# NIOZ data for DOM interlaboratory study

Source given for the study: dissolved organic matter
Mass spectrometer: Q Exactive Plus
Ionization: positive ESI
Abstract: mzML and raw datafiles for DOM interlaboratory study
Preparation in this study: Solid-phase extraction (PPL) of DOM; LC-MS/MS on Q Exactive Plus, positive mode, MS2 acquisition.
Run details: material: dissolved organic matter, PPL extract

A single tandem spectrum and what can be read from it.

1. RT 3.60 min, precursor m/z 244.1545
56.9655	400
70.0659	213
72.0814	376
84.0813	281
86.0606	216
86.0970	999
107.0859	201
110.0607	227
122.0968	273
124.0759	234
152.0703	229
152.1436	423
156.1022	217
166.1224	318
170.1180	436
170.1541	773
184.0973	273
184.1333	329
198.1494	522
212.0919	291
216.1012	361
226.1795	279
The ion is C12H22NO4+. Confidence 0.99.
Assigned peaks: 70.0659 C4H8N+ | 72.0814 C4H10N+ | 84.0813 C5H10N+ | 86.0606 C4H8NO+ | 86.0970 C5H12N+ | 107.0859 C8H11+ | 110.0607 C6H8NO+ | 122.0968 C8H12N+ | 124.0759 C7H10NO+ | 152.1436 C10H18N+ | 156.1022 C8H14NO2+ | 166.1224 C10H16NO+ | 170.1180 C9H16NO2+ | 170.1541 C10H20NO+ | 184.0973 C9H14NO3+ | 184.1333 C10H18NO2+ | 198.1494 C11H20NO2+
